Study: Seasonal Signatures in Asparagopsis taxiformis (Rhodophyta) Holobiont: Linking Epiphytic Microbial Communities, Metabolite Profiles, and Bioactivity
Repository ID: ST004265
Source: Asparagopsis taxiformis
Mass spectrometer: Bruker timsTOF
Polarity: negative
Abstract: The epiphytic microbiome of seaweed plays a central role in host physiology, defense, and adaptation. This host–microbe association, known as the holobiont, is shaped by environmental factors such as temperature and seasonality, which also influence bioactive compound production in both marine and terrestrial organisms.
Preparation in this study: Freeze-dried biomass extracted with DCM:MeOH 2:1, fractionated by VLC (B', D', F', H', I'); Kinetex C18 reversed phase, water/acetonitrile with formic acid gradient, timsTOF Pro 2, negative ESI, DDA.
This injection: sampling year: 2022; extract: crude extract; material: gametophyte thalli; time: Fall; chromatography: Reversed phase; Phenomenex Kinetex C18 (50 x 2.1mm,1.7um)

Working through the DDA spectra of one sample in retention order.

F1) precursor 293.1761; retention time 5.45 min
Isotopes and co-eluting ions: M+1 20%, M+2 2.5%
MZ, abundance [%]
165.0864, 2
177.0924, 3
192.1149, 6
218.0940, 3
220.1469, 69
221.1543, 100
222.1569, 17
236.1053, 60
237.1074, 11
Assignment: Ion formula C17H25O4-; adduct and structure open.
Peak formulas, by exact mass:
- 236.1053 C13H16O4-•
- 221.1543 C14H21O2- (loss of C3H4O2)
- 220.1469 C14H20O2-•

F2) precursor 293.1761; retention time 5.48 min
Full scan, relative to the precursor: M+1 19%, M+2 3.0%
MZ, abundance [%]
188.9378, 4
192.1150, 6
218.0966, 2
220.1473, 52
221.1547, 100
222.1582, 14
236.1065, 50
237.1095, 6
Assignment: Ion formula C17H25O4-; adduct and structure open.
Peak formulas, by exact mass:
- 236.1065 C13H16O4-•
- 221.1547 C14H21O2- (loss of C3H4O2)
- 220.1473 C14H20O2-•

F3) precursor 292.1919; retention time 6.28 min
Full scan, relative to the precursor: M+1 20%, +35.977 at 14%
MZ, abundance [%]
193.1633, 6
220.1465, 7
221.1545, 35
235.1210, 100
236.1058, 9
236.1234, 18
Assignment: Ion C17H26NO3-, likely [M-H]- of C17H27NO3; structure open.
Peak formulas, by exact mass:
- 235.1210 C13H17NO3-•
- 221.1545 C14H21O2- (loss of C3H5NO)

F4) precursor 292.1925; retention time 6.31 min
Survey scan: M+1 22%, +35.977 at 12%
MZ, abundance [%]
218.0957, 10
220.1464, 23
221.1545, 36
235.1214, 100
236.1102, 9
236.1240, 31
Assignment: Ion C17H26NO3-, likely [M-H]- of C17H27NO3; structure open.
Peak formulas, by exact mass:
- 235.1214 C13H17NO3-•
- 221.1545 C14H21O2- (loss of C3H5NO)
- 220.1464 C14H20O2-•

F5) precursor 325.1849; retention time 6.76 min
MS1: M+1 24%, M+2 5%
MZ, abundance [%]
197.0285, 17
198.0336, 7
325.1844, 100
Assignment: Ion C18H29O3S-, likely [M-H]- of C18H30O3S; structure open. Class: Benzene and substituted derivatives.
Candidates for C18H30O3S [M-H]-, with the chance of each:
- 4-(2-methylundecan-2-yl)benzenesulfonic acid, CCCCCCCCCC(C)(C)c1ccc(S(=O)(=O)O)cc1: 7%
- 4-(2,4,4,6,6-pentamethylheptan-2-yl)benzenesulfonic acid, CC(C)(C)CC(C)(C)CC(C)(C)c1ccc(S(=O)(=O)O)cc1: 4%
- other: 89%
Peak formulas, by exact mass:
- 325.1844 precursor
- 197.0285 C9H9O3S- (loss of C9H20)

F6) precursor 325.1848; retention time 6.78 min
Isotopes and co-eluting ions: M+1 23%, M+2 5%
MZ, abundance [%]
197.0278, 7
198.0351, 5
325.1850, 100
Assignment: Ion C18H29O3S-, likely [M-H]- of C18H30O3S; structure open. Class: Benzene and substituted derivatives.
Candidates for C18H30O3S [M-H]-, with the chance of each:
- 4-(2-methylundecan-2-yl)benzenesulfonic acid, CCCCCCCCCC(C)(C)c1ccc(S(=O)(=O)O)cc1: 7%
- 4-(2,4,4,6,6-pentamethylheptan-2-yl)benzenesulfonic acid, CC(C)(C)CC(C)(C)CC(C)(C)c1ccc(S(=O)(=O)O)cc1: 4%
- other: 89%
Peak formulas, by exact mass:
- 325.1850 precursor
- 198.0351 C9H10O3S-•
- 197.0278 C9H9O3S- (loss of C9H20)

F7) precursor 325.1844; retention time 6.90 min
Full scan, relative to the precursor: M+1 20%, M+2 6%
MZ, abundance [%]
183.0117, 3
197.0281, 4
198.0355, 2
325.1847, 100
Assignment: Ion C18H29O3S-, likely [M-H]- of C18H30O3S; structure open. Class: Benzene and substituted derivatives.
Candidates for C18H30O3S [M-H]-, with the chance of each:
- 4-dodecan-3-ylbenzenesulfonic acid, CCCCCCCCCC(CC)c1ccc(S(=O)(=O)O)cc1: 28%
- other: 72%
Peak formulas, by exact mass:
- 325.1847 precursor
- 198.0355 C9H10O3S-•
- 197.0281 C9H9O3S- (loss of C9H20)
- 183.0117 C8H7O3S- (loss of C10H22)

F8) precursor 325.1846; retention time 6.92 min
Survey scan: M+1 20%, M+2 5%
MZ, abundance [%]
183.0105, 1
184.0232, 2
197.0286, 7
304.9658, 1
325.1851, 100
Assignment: Ion C18H29O3S-, likely [M-H]- of C18H30O3S; structure open.
Candidates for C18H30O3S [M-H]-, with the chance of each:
- Dodecylbenzenesulfonic acid, CCCCCCCCCCCCc1ccc(S(=O)(=O)O)cc1: 26%
- 4-dodecan-2-ylbenzenesulfonic acid, CCCCCCCCCCC(C)c1ccc(S(=O)(=O)O)cc1: 4%
- 4-dodecan-3-ylbenzenesulfonic acid, CCCCCCCCCC(CC)c1ccc(S(=O)(=O)O)cc1: 3%
- other: 67%
Peak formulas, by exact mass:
- 325.1851 precursor
- 197.0286 C9H9O3S- (loss of C9H20)

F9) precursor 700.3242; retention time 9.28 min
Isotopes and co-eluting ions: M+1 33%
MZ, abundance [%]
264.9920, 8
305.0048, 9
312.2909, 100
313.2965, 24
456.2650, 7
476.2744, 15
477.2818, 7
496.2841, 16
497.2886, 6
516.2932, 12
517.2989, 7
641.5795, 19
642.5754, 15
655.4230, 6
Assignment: C39H45F2N5O3P- fits the precursor and fragments; [M-H]- of C39H46F2N5O3P. Structure not assigned.

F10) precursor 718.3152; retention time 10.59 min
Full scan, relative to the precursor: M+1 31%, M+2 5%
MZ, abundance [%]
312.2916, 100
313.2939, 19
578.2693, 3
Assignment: Ion C38H43F3N7O2S-; neutral C38H44F3N7O2S, RDBE 19; structure open.

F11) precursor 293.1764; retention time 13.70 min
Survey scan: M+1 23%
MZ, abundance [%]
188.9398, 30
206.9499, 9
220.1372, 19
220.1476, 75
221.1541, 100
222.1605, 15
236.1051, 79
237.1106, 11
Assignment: Ion C17H25O4-, likely [M-H]- of C17H26O4; structure open.
Candidates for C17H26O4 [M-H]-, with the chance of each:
- CC(C)(C)C1=CC(O)(CCC(=O)O)C=C(C(C)(C)C)C1=O: 33%
- 2-(3,5-ditert-butyl-4-hydroxyphenoxy)propanoic acid, CC(Oc1cc(C(C)(C)C)c(O)c(C(C)(C)C)c1)C(=O)O: 10%
- other: 57%
Peak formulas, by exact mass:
- 236.1051 C13H16O4-•
- 221.1541 C14H21O2- (loss of C3H4O2)
- 220.1476 C14H20O2-•
